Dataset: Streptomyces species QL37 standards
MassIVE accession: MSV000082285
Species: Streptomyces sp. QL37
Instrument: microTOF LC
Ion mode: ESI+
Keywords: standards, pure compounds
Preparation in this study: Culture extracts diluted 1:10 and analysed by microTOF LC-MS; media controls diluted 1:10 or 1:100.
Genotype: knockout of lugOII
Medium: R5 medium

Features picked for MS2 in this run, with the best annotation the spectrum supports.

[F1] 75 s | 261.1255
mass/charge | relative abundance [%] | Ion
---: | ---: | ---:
261.1283 | 20.3 | 
244.0976 | 5.5 | 
233.1272 | 9.0 | C13H17N2O2+ (loss of CO)
224.0352 | 3.4 | 
197.1381 | 4.5 | 
188.1048 | 6.4 | C12H14NO+ (loss of C2H3NO2)
186.0907 | 3.8 | 
170.0662 | 3.6 | 
155.0780 | 8.2 | 
154.0730 | 23.4 | 
153.0718 | 11.1 | 
147.0540 | 5.6 | 
137.0777 | 5.8 | 
136.0757 | 67.7 | C8H10NO+
119.0484 | 12.8 | C8H7O+
118.0616 | 4.8 | 
114.0606 | 3.7 | 
113.0685 | 16.8 | 
108.0550 | 9.9 | 
107.0466 | 100.0 | C2H7N2O3+
98.0588 | 11.5 | C5H8NO+
96.0427 | 5.8 | C5H6NO+
91.0506 | 10.3 | C2H7N2O2+
Which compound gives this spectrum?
C14H16N2O3, [M+H]+: cyclo(tyrosyl-prolyl) or an isomer (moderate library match). O=C1C(Cc2ccc(O)cc2)N=C(O)C2CCCN12

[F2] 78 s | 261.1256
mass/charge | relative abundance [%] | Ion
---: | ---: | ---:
261.1267 | 22.2 | 
233.1336 | 5.4 | 
188.1098 | 5.3 | 
170.0683 | 3.2 | 
155.0793 | 11.0 | 
154.0730 | 25.8 | 
153.0692 | 5.5 | C12H9+
147.0466 | 5.8 | 
137.0780 | 5.2 | 
136.0742 | 50.3 | C8H10NO+ tyrosine immonium
121.0606 | 3.5 | 
119.0482 | 11.8 | C8H7O+
114.0574 | 4.7 | 
113.0680 | 16.9 | 
112.0236 | 3.7 | 
108.0501 | 5.5 | 
107.0472 | 100.0 | 
98.0559 | 10.2 | 
96.0358 | 3.6 | 
91.0515 | 13.0 | C2H7N2O2+
What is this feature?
Putatively cyclo(tyrosyl-prolyl) (C14H16N2O3, [M+H]+): O=C1C(Cc2ccc(O)cc2)N=C(O)C2CCCN12. (Organic acids and derivatives > Carboxylic acids and derivatives)

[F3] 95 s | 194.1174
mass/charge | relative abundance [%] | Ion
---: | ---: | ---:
181.0426 | 4.0 | 
160.0257 | 3.3 | 
150.1143 | 11.4 | 
149.1031 | 14.1 | 
148.0689 | 3.6 | 
135.0891 | 8.6 | 
134.0866 | 4.0 | 
130.0462 | 3.8 | 
122.0618 | 5.1 | C7H8NO+ (loss of C4H8O)
121.0632 | 100.0 | C8H9O+ (loss of C3H7NO)
117.0325 | 3.0 | 
110.0742 | 4.2 | 
107.0715 | 3.6 | 
104.0520 | 5.0 | 
103.0526 | 32.9 | C8H7+ (loss of C3H9NO2)
93.0639 | 11.2 | 
91.0497 | 12.7 | 
Best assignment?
The ion is C11H16NO2+.

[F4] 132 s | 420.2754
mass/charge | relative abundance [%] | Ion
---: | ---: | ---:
402.2700 | 8.5 | 
386.2423 | 13.5 | 
385.2393 | 36.8 | C24H33O4+ (loss of H2O + NH3)
369.2363 | 7.0 | 
368.2316 | 33.4 | 
367.2281 | 100.0 | C24H31O3+ (loss of 2 H2O + NH3)
365.2036 | 6.6 | 
356.2620 | 15.5 | C23H34NO2+ (loss of CH2O2 + H2O)
351.2303 | 9.8 | 
350.2243 | 20.6 | 
349.2183 | 59.3 | C24H29O2+ (loss of H9NO3)
339.2325 | 13.2 | C23H31O2+ (loss of CH7NO3)
338.2492 | 8.1 | C23H32NO+ (loss of CH6O4)
333.2182 | 13.6 | 
332.2099 | 10.9 | 
331.2062 | 40.7 | C24H27O+ (loss of H11NO4)
327.1985 | 7.3 | C21H27O3+ (loss of C3H11NO2)
325.2143 | 9.8 | C22H29O2+ (loss of C2H9NO3)
321.2215 | 31.9 | C23H29O+ (loss of CH9NO4)
307.2058 | 6.3 | C22H27O+
304.2138 | 6.7 | 
303.2123 | 24.7 | C23H27+
289.1651 | 20.5 | 
253.1587 | 9.4 | 
251.1451 | 6.6 | 
247.1452 | 6.1 | 
241.1236 | 6.6 | 
239.1287 | 8.0 | C13H19O4+
225.1266 | 6.6 | C16H17O+
213.1270 | 15.7 | C15H17O+
211.1200 | 5.8 | 
209.1301 | 8.5 | C16H17+
145.0971 | 11.7 | 
143.0846 | 5.8 | C11H11+
109.0998 | 8.1 | C8H13+
107.0812 | 6.8 | 
Best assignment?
The ion is C24H38NO5+. Likely class: Steroids and steroid derivatives.

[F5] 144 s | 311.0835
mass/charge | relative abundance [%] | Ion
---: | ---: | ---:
311.0837 | 56.1 | precursor
246.1071 | 5.7 | 
245.1061 | 26.0 | C12H13N4O2+ (loss of H2O2S)
230.0794 | 8.0 | 
218.0212 | 16.0 | 
201.0769 | 3.1 | 
173.0586 | 17.0 | 
157.0760 | 7.1 | 
156.0759 | 100.0 | C6H10N3O2+ from *Nc1cc(OC)nc(OC)n1
156.0105 | 23.0 | C6H6NO2S+ from *S(=O)(=O)c1ccc(N)cc1
155.0688 | 5.4 | 
154.0615 | 12.0 | C6H8N3O2+ from *Nc1cc(OC)nc(OC)n1
141.0504 | 8.1 | 
127.0495 | 4.8 | C5H7N2O2+
126.0662 | 5.2 | C5H8N3O+
125.0587 | 6.2 | C7H9O2+
110.0571 | 4.0 | 
109.0460 | 3.0 | 
108.0429 | 84.9 | 
92.0456 | 36.1 | 
What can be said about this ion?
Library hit: Sulfadimethoxine; C12H14N4O4S; [M+H]+; COc1cc(NS(=O)(=O)c2ccc(N)cc2)nc(OC)n1. Class: Benzenoids / Benzene and substituted derivatives.

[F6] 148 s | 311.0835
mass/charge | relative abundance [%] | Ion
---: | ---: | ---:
311.0835 | 69.8 | precursor
309.1798 | 7.6 | 
293.1361 | 10.0 | 
277.1107 | 7.4 | 
257.1524 | 11.0 | 
246.1058 | 14.9 | 
245.1079 | 35.3 | 
231.0829 | 7.4 | 
230.0788 | 17.4 | 
218.0260 | 13.1 | C11H8NO2S+ (loss of CH7N3O2)
180.0972 | 10.5 | 
176.1165 | 7.7 | 
173.0583 | 16.4 | 
171.1203 | 13.0 | 
169.0879 | 7.9 | 
157.0853 | 7.6 | 
156.0757 | 100.0 | C6H10N3O2+
156.0059 | 22.7 | 
155.0645 | 6.2 | C7H11N2S+
154.0617 | 9.5 | C6H8N3O2+
141.0486 | 7.2 | C6H9N2S+
133.0783 | 12.0 | 
131.0808 | 12.6 | 
127.0460 | 8.0 | 
125.0565 | 6.7 | C2H9N2O4+
124.0461 | 6.6 | 
122.0900 | 6.6 | 
121.0640 | 7.9 | 
119.0849 | 6.1 | 
117.0722 | 12.6 | 
111.0468 | 13.0 | 
110.0569 | 12.0 | 
108.0442 | 57.6 | C6H6NO+
95.0415 | 8.7 | 
92.0471 | 40.1 | 
91.0549 | 8.9 | 
Identity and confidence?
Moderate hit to Sulfadimethoxine, COc1cc(NS(=O)(=O)c2ccc(N)cc2)nc(OC)n1; C12H14N4O4S as [M+H]+. The formula is firmer than the structure. Belongs to Benzene and substituted derivatives.

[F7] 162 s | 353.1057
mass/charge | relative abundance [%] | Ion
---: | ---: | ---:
336.0980 | 10.3 | 
335.0948 | 60.1 | C20H15O5+ (loss of H2O)
317.0815 | 3.2 | 
312.0973 | 15.3 | 
311.0946 | 100.0 | C18H15O5+ (loss of C2H2O)
308.1010 | 3.3 | 
307.0989 | 14.0 | C19H15O4+ (loss of CH2O2)
293.0824 | 9.4 | C18H13O4+ (loss of C2H4O2)
292.0747 | 6.7 | 
289.0869 | 5.6 | C19H13O3+ (loss of CH2O2 + H2O)
270.0855 | 3.2 | 
269.0835 | 21.5 | C16H13O4+ (loss of C4H4O2)
What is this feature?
[M+H]+ of C20H16O6: COc1cccc2c1C(=O)c1c(O)cc3c(c1C2=O)C(=O)CC(C)(O)C3, or an isomer much like it. Likely class: Angucyclines.
Candidates for C20H16O6 [M+H]+, with the chance of each: COc1cccc2c1C(=O)c1c(O)cc3c(c1C2=O)C(=O)CC(C)(O)C3 46%; not listed 54%

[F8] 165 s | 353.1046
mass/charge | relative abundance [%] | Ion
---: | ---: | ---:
336.0970 | 13.7 | 
335.0932 | 59.7 | C20H15O5+ (loss of H2O)
317.0828 | 4.2 | C20H13O4+ (loss of 2 H2O)
312.0952 | 16.8 | 
311.0937 | 100.0 | C18H15O5+ (loss of C2H2O)
308.1022 | 4.1 | 
307.0981 | 16.2 | C19H15O4+ (loss of CH2O2)
293.0816 | 10.2 | C18H13O4+ (loss of C2H4O2)
292.0738 | 8.3 | 
289.0878 | 7.4 | C19H13O3+ (loss of CH2O2 + H2O)
270.0868 | 4.2 | 
269.0821 | 22.7 | C16H13O4+ (loss of C4H4O2)
268.0754 | 3.5 | 
254.0585 | 4.2 | 
Best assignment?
3,6-dihydroxy-8-methoxy-3-methyl-2,4-dihydrobenzo[a]anthracene-1,7,12-trione, C20H16O6, [M+H]+, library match (level 2). SMILES COc1cccc2c1C(=O)c1c(O)cc3c(c1C2=O)C(=O)CC(C)(O)C3. Belongs to Phenylpropanoids and polyketides > Angucyclines.

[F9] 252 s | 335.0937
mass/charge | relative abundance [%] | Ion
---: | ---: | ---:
335.0928 | 78.6 | precursor
321.0724 | 3.3 | 
320.0692 | 17.0 | 
317.0836 | 8.3 | C20H13O4+ (loss of H2O)
308.1011 | 24.0 | 
307.0991 | 100.0 | C19H15O4+ (loss of CO)
299.0731 | 5.4 | C20H11O3+ (loss of 2 H2O)
293.0789 | 11.9 | 
292.0755 | 59.9 | 
290.0911 | 3.6 | 
289.0868 | 15.3 | C19H13O3+ (loss of CH2O2)
288.0786 | 3.9 | 
279.1021 | 4.6 | C18H15O3+ (loss of C2O2)
277.0757 | 3.5 | 
274.0628 | 4.8 | 
271.0785 | 4.3 | C19H11O2+ (loss of CH2O2 + H2O)
264.0807 | 6.6 | 
261.0924 | 10.6 | C18H13O2+ (loss of C2H2O3)
Best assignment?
The ion is C20H15O5+.

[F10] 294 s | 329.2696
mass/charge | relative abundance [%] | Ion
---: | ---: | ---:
313.2788 | 5.8 | 
312.2620 | 15.9 | 
311.2592 | 100.0 | C19H35O3+ (loss of H2O)
238.2231 | 13.7 | 
237.2193 | 89.0 | C16H29O+ (loss of C3H8O3)
220.2142 | 16.8 | 
219.2139 | 49.5 | 
191.1762 | 4.0 | 
181.1507 | 4.7 | 
177.1636 | 5.6 | C13H21+
163.1471 | 3.3 | 
153.1264 | 3.6 | 
150.1379 | 4.2 | 
149.1328 | 21.9 | C11H17+
139.1130 | 8.3 | C9H15O+
137.1334 | 18.4 | C10H17+
136.1143 | 7.6 | 
135.1152 | 48.3 | C10H15+
125.0944 | 15.7 | C8H13O+
123.1156 | 21.2 | C9H15+
122.1010 | 9.7 | 
121.1002 | 88.7 | C9H13+
115.1115 | 3.4 | 
114.0984 | 7.2 | 
112.0841 | 5.4 | 
111.0837 | 19.1 | 
109.0999 | 43.0 | C8H13+
108.0894 | 8.1 | 
107.0824 | 57.6 | 
99.0772 | 4.9 | 
98.1023 | 6.7 | 
97.0986 | 30.0 | 
95.0825 | 65.3 | 
94.0713 | 5.4 | 
93.0668 | 51.1 | 
91.0505 | 28.7 | 
Annotation?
C19H37O4+; most likely C19H36O4 as [M+H]+. No structure assigned. Likely class: Glycerolipids.

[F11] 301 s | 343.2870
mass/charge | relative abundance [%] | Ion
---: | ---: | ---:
327.2861 | 4.1 | 
326.2749 | 29.4 | 
325.2759 | 100.0 | C20H37O3+ (loss of H2O)
252.2406 | 12.7 | 
251.2373 | 68.2 | C17H31O+ (loss of C3H8O3)
234.2334 | 6.4 | 
233.2279 | 36.2 | C17H29+
231.0721 | 3.7 | 
191.1818 | 3.3 | 
177.1644 | 4.8 | C13H21+
167.1459 | 4.7 | 
163.1476 | 8.4 | C12H19+
150.1399 | 4.2 | 
149.1315 | 13.8 | C11H17+
139.1133 | 8.6 | C9H15O+
137.1339 | 6.7 | C10H17+
136.1118 | 5.2 | 
135.1171 | 54.7 | C10H15+
125.0931 | 3.3 | 
124.1194 | 3.4 | 
123.1148 | 12.3 | 
122.0994 | 6.1 | 
121.0975 | 65.5 | 
114.0915 | 3.3 | 
111.1098 | 7.6 | 
110.1005 | 4.4 | 
109.0997 | 35.8 | C8H13+
108.0885 | 3.9 | 
107.0846 | 29.3 | C8H11+
105.0708 | 7.0 | C8H9+
99.0746 | 3.6 | 
97.0974 | 25.6 | 
96.0849 | 11.1 | 
95.0831 | 71.6 | 
93.0672 | 39.2 | 
91.0491 | 10.9 | 
What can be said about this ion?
Lipid MG 17:1 (C20H38O4, [M+H]+); chains and positions are not fixed.

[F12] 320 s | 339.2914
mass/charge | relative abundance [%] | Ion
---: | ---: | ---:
339.2904 | 100.0 | precursor
337.2513 | 4.0 | 
337.0721 | 4.5 | 
319.0544 | 3.0 | 
296.1054 | 1.8 | 
293.1063 | 2.7 | 
291.0757 | 3.4 | 
282.2800 | 1.9 | 
265.2532 | 9.9 | C18H33O+ (loss of C3H6O2)
263.1115 | 2.6 | 
257.0664 | 2.0 | 
251.1420 | 2.0 | 
247.2347 | 3.4 | 
211.0730 | 2.9 | 
201.0607 | 2.0 | 
191.1758 | 2.3 | 
177.1598 | 3.2 | 
149.1349 | 3.4 | 
135.1181 | 8.1 | C10H15+
125.0920 | 2.3 | 
123.1171 | 5.9 | C9H15+
121.1002 | 11.1 | C9H13+
119.0855 | 1.9 | C9H11+
111.0705 | 2.2 | 
109.1009 | 19.8 | C8H13+
108.0865 | 3.4 | 
107.0821 | 10.2 | 
97.1008 | 9.8 | C7H13+
95.0819 | 11.7 | 
93.0689 | 8.9 | C7H9+
92.0579 | 2.9 | 
91.0523 | 14.0 | C7H7+
What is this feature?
The ion is C21H39O3+.
